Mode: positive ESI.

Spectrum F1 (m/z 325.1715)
**VERY STRONG [70-100%]** 325.171 [C20H22FN2O+ (precursor)], 109.045 [C7H6F+ fluorobenzyl]
**STRONG [30-70%]** 262.103 [C18H13FN+ loss of C2H9NO]
**MEDIUM [10-30%]** 116.050 [C8H6N+], 234.071
**WEAK [0-10%]** 166.065 [C12H8N+ loss of C8H14FNO], 58.066 [C3H8N+ dimethyliminium], 247.079, 307.160 [C20H20FN2+ loss of H2O], 280.113 [C18H15FNO+ loss of C2H7N], 242.096, 221.063, 156.081 [C11H10N+ loss of C9H12FNO], 235.092 [C17H12F+ loss of C3H10N2O]
ID: Citalopram, C20H21FN2O, [M+H]+, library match (level 2). SMILES CN(C)CCCC1(c2ccc(F)cc2)OCc2cc(C#N)ccc21. Observed at 3.4 min.

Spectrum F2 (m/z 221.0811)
**VERY STRONG [70-100%]** 179.070 [C10H11O3+ loss of C2H2O]
**MEDIUM [10-30%]** 193.086 [C11H13O3+ loss of CO], 221.080 [C12H13O4+ (precursor)]
**WEAK [0-10%]** 133.065 [C9H9O+ loss of C3H4O3], 175.075 [C11H11O2+ loss of CH2O2], 147.080 [C10H11O+ loss of C2H2O3], 119.050 [C8H7O+ loss of C4H6O3], 105.070 [C8H9+ loss of C4H4O4], 203.070 [C12H11O3+ loss of H2O], 161.060 [C10H9O2+ loss of C2H4O2], 91.055 [C7H7+ loss of C5H6O4], 177.091 [C11H13O2+ loss of CO2], 183.066 [C9H11O4+ loss of C3H2], 165.055 [C9H9O3+ loss of C3H4O]
ID: Ion formula C12H13O4+; adduct and structure open. Estimated probability 1.00. Observed at 2.8 min.

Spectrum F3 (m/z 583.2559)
**VERY STRONG [70-100%]** 297.124 [C17H17N2O3+]
**STRONG [30-70%]** 583.255 [C33H35N4O6+ (precursor)]
**MEDIUM [10-30%]** 299.138 [C14H21NO6+•]
**WEAK [0-10%]** 352.198, 423.860, 115.946, 264.049, 233.191 [C16H25O+], 152.955, 391.892, 182.166 [C10H20N3+], 66.005
ID: Ion formula C33H35N4O6+; adduct and structure open. Estimated probability 0.92. Observed at 4.3 min.
Candidates for C33H34N4O6 [M+H]+, with the chance of each: C=CC1=C(C)C(=O)NC1=Cc1[nH]c(Cc2[nH]c3c(c2CCC(=O)O)C(C)C2=C(C=C)C(=O)NC2=C3)c(CCC(=O)O)c1C (0.16) | none of these (0.84)

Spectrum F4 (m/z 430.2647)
**VERY STRONG [70-100%]** 103.039 [C4H7O3+]
**STRONG [30-70%]** 89.060 [C4H9O2+], 133.086 [C6H13O3+], 385.206 [C16H33O10+ loss of C2H7N]
**MEDIUM [10-30%]** 87.045 [C4H7O2+], 177.112 [C8H17O4+], 131.071 [C6H11O3+], 430.264 [C18H40NO10+ (precursor)], 147.065 [C6H11O4+]
**WEAK [0-10%]** 191.091 [C8H15O5+], 235.117 [C10H19O6+ loss of C8H21NO4], 175.097 [C8H15O4+], 207.122 [C9H19O5+], 163.096 [C7H15O4+]
ID: C18H40NO10+; most likely C18H36O10 as [M+NH4]+. No structure assigned. Estimated probability 0.94. Observed at 2.4 min.
Candidates for C18H36O10 [M+NH4]+, with the chance of each: CCOC(=O)COCCOCCOCCOCCOCCOCCOCCO (0.35) | COC(=O)CCOCCOCCOCCOCCOCCOCCOCCO (0.13) | none of these (0.52)

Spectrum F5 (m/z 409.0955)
**VERY STRONG [70-100%]** 163.075 [C10H11O2+], 149.060 [C9H9O2+]
**STRONG [30-70%]** 131.049 [C9H7O+]
**MEDIUM [10-30%]** 145.065 [C10H9O+], 203.001 [C7H7O5S+], 123.044 [C7H7O2+]
**WEAK [0-10%]** 103.054 [C8H7+], 245.039, 117.070 [C9H9+], 304.787, 71.050 [C4H7O+], 175.075 [C11H11O2+], 78.031
ID: Ion formula C19H21O8S+; adduct and structure open. Estimated probability 0.95. Observed at 2.7 min.

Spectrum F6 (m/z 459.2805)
**VERY STRONG [70-100%]** 89.060 [C4H9O2+ (piece *CCOCCO)]
**STRONG [30-70%]** 133.086 [C6H13O3+ (piece *CCOCCOCCO)]
**MEDIUM [10-30%]** 177.112 [C8H17O4+ (piece *CCOCCOCCOCCO)]
**WEAK [0-10%]** 87.045 [C4H7O2+]
ID: [M+H]+ of C20H42O11: decaethylene glycol, OCCOCCOCCOCCOCCOCCOCCOCCOCCOCCO. Class: Organooxygen compounds. Estimated probability 0.92. Observed at 2.6 min.
Candidates for C20H42O11 [M+H]+, with the chance of each: decaethylene glycol, OCCOCCOCCOCCOCCOCCOCCOCCOCCOCCO (0.92) | none of these (0.08)

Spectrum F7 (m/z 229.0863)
**VERY STRONG [70-100%]** 151.039 [C8H7O3+ loss of C6H6]
**STRONG [30-70%]** 229.086 [C14H13O3+ (precursor)], 105.034 [C7H5O+ loss of C7H8O2]
**WEAK [0-10%]** 91.961
ID: C14H13O3+; most likely C14H12O3 as [M+H]+. No structure assigned. Estimated probability 0.95. Observed at 3.3 min.
Candidates for C14H12O3 [M+H]+, with the chance of each: oxybenzone, COc1ccc(C(=O)c2ccccc2)c(O)c1 (0.44) | (2-hydroxy-5-methoxyphenyl)-phenylmethanone, COc1ccc(O)c(C(=O)c2ccccc2)c1 (0.06) | (4-hydroxy-3-methoxyphenyl)-phenylmethanone, COc1cc(C(=O)c2ccccc2)ccc1O (0.04) | (2,6-dihydroxy-4-methylphenyl)-phenylmethanone, Cc1cc(O)c(C(=O)c2ccccc2)c(O)c1 (0.03) | none of these (0.43)

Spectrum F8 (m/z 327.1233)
**VERY STRONG [70-100%]** 123.044 [C7H7O2+]
**STRONG [30-70%]** 163.075 [C10H11O2+ loss of C9H8O3]
**MEDIUM [10-30%]** 165.054 [C9H9O3+ loss of C10H10O2]
**WEAK [0-10%]** 149.060 [C9H9O2+ loss of C10H10O3], 137.060 [C8H9O2+ loss of C11H10O3], 308.696
ID: Ion formula C19H19O5+; adduct and structure open. Estimated probability 1.00. Observed at 3.1 min.

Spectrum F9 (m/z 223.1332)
**VERY STRONG [70-100%]** 223.133 [C13H19O3+ (precursor)]
**MEDIUM [10-30%]** 167.070 [C9H11O3+ loss of C4H8], 135.044 [C8H7O2+ loss of C5H12O], 153.055 [C8H9O3+ loss of C5H10]
**WEAK [0-10%]** 57.071 [C4H9+ loss of C9H10O3], 177.018, 159.007, 191.107 [C12H15O2+ loss of CH4O], 193.122 [C12H17O2+ loss of CH2O], 123.044 [C7H7O2+ loss of C6H12O], 121.029 [C7H5O2+ loss of C6H14O], 137.061 [C8H9O2+ loss of C5H10O], 116.002, 97.992
ID: Ion formula C13H19O3+; adduct and structure open. Estimated probability 0.99. Observed at 5.0 min.

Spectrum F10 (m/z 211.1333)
**VERY STRONG [70-100%]** 151.112 [C10H15O+ loss of C2H4O2]
**MEDIUM [10-30%]** 211.133 [C12H19O3+ (precursor)], 165.128 [C11H17O+ loss of CH2O2], 152.006
**WEAK [0-10%]** 133.101, 109.101, 193.123, 147.117, 123.117, 95.086
ID: C12H19O3+; most likely C12H18O3 as [M+H]+. No structure assigned. Estimated probability 0.90. Observed at 4.6 min.
Candidates for C12H18O3 [M+H]+, with the chance of each: Jasmonic acid, CCC=CCC1C(=O)CCC1CC(=O)O (0.21) | CCCc1oc(CCC(=O)O)c(C)c1C (in silico) (0.09) | none of these (0.70)

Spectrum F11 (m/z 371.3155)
**VERY STRONG [70-100%]** 129.055 [C6H9O3+], 111.044 [C6H7O2+], 147.065 [C6H11O4+]
**STRONG [30-70%]** 101.060 [C5H9O2+]
**MEDIUM [10-30%]** 57.071 [C4H9+ (piece *CCCC)], 71.086 [C5H11+]
**WEAK [0-10%]** 91.058, 90.977, 126.881
ID: [M+H]+ of Di(2-ethylhexyl) adipate (C22H42O4); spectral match. C(C)C(CCCC)COC(=O)CCCCC(=O)OCC(CC)CCCC. Observed at 7.3 min.

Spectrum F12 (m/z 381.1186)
**VERY STRONG [70-100%]** 181.086 [C10H13O3+]
**MEDIUM [10-30%]** 339.107 [C16H19O8+ loss of C2H2O], 381.119 [C18H21O9+ (precursor)]
**WEAK [0-10%]** 85.029 [C4H5O2+], 223.097 [C12H15O4+ loss of C6H6O5], 308.681, 165.091 [C10H13O2+], 150.115, 152.877, 114.852
ID: Best ion formula, uncertain: C18H21O9+. Another ion of the same compound would help confirm this. Estimated probability 0.58. Observed at 3.4 min.

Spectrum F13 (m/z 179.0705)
**VERY STRONG [70-100%]** 179.070 [C10H11O3+ (precursor)]
**STRONG [30-70%]** 133.065 [C9H9O+ loss of CH2O2], 119.049 [C8H7O+ loss of C2H4O2]
**MEDIUM [10-30%]** 105.070 [C8H9+ loss of C2H2O3], 161.060 [C10H9O2+ loss of H2O], 79.055 [C6H7+ loss of C4H4O3], 91.055 [C7H7+ loss of C3H4O3]
**WEAK [0-10%]** 151.075 [C9H11O2+ loss of CO], 155.975, 55.019 [C3H3O+ loss of C7H8O2], 103.055 [C8H7+ loss of C2H4O3], 93.071 [C7H9+ loss of C3H2O3], 123.081 [C8H11O+ loss of C2O2], 115.054 [C9H7+ loss of CH2O2 + H2O]
ID: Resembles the [M+H]+ spectrum of 1-acetyl-2,4-dimethoxybenzene (COc1ccc(C(C)=O)c(OC)c1, m/z 181.0859); the precursor differs by -H2. (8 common, 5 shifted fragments) So [M+H]+ of C10H10O3. Treat the relationship as a lead only. Observed at 2.8 min.

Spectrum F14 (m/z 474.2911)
**VERY STRONG [70-100%]** 103.039 [C4H7O3+]
**STRONG [30-70%]** 133.086 [C6H13O3+], 89.060 [C4H9O2+]
**MEDIUM [10-30%]** 177.112 [C8H17O4+], 429.233 [C18H37O11+ loss of C2H7N], 87.045 [C4H7O2+], 147.065 [C6H11O4+], 474.288 [C20H44NO11+ (precursor)], 131.071 [C6H11O3+], 235.117 [C10H19O6+]
**WEAK [0-10%]** 191.091 [C8H15O5+], 175.097 [C8H15O4+], 308.808, 221.137
ID: C20H44NO11+; most likely C20H40O11 as [M+NH4]+. No structure assigned. Estimated probability 0.98. Observed at 2.5 min.
Candidates for C20H40O11 [M+NH4]+, with the chance of each: CCOC(=O)COCCOCCOCCOCCOCCOCCOCCOCCO (in silico) (0.19) | none of these (0.81)

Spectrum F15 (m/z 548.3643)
**VERY STRONG [70-100%]** 89.060 [C4H9O2+], 133.086 [C6H13O3+]
**MEDIUM [10-30%]** 177.112 [C8H17O4+]
**WEAK [0-10%]** 308.760, 503.303, 87.044 [C4H7O2+], 257.034, 356.052, 401.458, 284.740, 249.242, 221.138 [C10H21O5+], 155.821
ID: C24H54NO12+; most likely C24H50O12 as [M+NH4]+. No structure assigned. Estimated probability 0.92. Observed at 2.7 min.
Candidates for C24H50O12 [M+NH4]+, with the chance of each: CCOCCOCCOCCOCCOCCOCCOCCOCCOCCOCCOCCO (in silico) (0.13) | none of these (0.87)

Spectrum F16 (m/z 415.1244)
**VERY STRONG [70-100%]** 181.086 [C10H13O3+]
**MEDIUM [10-30%]** 309.097 [C15H17O7+ loss of C3H6O4], 355.102 [C16H19O9+ loss of C2H4O2], 223.096 [C12H15O4+ loss of C6H8O7]
**WEAK [0-10%]** 351.107 [C17H19O8+ loss of CH2O2 + H2O], 337.092 [C16H17O8+ loss of C2H6O3], 379.101, 331.154, 351.233
ID: Best ion formula, uncertain: C18H23O11+. Estimated probability 0.86. Observed at 3.3 min.

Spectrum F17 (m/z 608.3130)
**VERY STRONG [70-100%]** 89.060 [C4H9O2+]
**STRONG [30-70%]** 133.086 [C6H13O3+]
**MEDIUM [10-30%]** 415.255 [C18H39O10+ loss of C6H11NO6], 177.112 [C8H17O4+]
**WEAK [0-10%]** 87.045 [C4H7O2+], 231.804, 181.819, 520.010, 347.190, 120.158, 124.990
ID: C24H50NO16+; most likely C24H46O16 as [M+NH4]+. No structure assigned. Estimated probability 0.95. Observed at 2.4 min.
Candidates for C24H46O16 [M+NH4]+, with the chance of each: O=C(O)C1OC(OCCOCCOCCOCCOCCOCCOCCOCCOCCO)C(O)C(O)C1O (in silico) (0.12) | none of these (0.88)

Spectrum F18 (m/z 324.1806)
**VERY STRONG [70-100%]** 324.181 [C17H26NO5+ (precursor)]
**STRONG [30-70%]** 100.076 [C5H10NO+]
**MEDIUM [10-30%]** 128.107 [C7H14NO+ loss of C10H12O4]
**WEAK [0-10%]** 87.045 [C4H7O2+], 290.003, 108.911, 93.899, 311.667, 59.071, 51.008 [H3O3+]
ID: C17H26NO5+; most likely C17H25NO5 as [M+H]+. No structure assigned. Estimated probability 0.95. Observed at 2.5 min.

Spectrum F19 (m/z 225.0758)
**VERY STRONG [70-100%]** 179.070 [C10H11O3+ loss of CH2O2]
**MEDIUM [10-30%]** 225.075 [C11H13O5+ (precursor)], 165.055 [C9H9O3+ loss of C2H4O2]
**WEAK [0-10%]** 207.065 [C11H11O4+ loss of H2O], 161.059, 156.828
ID: C11H13O5+; most likely C11H12O5 as [M+H]+. No structure assigned. Estimated probability 0.90. Observed at 2.5 min.

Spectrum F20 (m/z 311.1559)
**VERY STRONG [70-100%]** 109.045 [C7H6F+]
**STRONG [30-70%]** 311.155 [C19H20FN2O+ (precursor)], 262.102 [C18H13FN+ loss of CH7NO]
**MEDIUM [10-30%]** 116.050, 293.145 [C19H18FN2+ loss of H2O], 234.071 [C16H9FN+ loss of C3H11NO]
**WEAK [0-10%]** 85.029, 166.065 [C12H8N+ loss of C7H12FNO], 247.080, 280.113, 221.063, 242.096, 156.081 [C11H10N+ loss of C8H10FNO], 222.071 [C15H9FN+ loss of C4H11NO]
ID: C19H19FN2O, [M+H]+: N-desmethyl-citalopram or an isomer (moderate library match). CNCCCC1(c2ccc(F)cc2)OCc2cc(C#N)ccc21. Observed at 3.4 min.

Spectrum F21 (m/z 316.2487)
**VERY STRONG [70-100%]** 85.029 [C4H5O2+]
**STRONG [30-70%]** 316.248 [C17H34NO4+ (precursor)]
**MEDIUM [10-30%]** 257.174, 60.082 [C3H10N+]
**WEAK [0-10%]** 229.803, 207.114
ID: [M+H]+ of CAR 10:0, C17H33NO4 (rule-based lipid annotation). Observed at 4.0 min.

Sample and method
Species: Homo sapiens
MS platform: Q Exactive
This injection: extract: methanol-water (1:1); clinical group: rheumatoid arthritis; treatment: anti-inflammatory diet; method: C18 reverse phase, ESI positive, Q Exactive; material: blood plasma; time: visit T1
Data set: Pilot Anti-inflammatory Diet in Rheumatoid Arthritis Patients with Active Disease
Tags: rheumatoid arthritis, diet
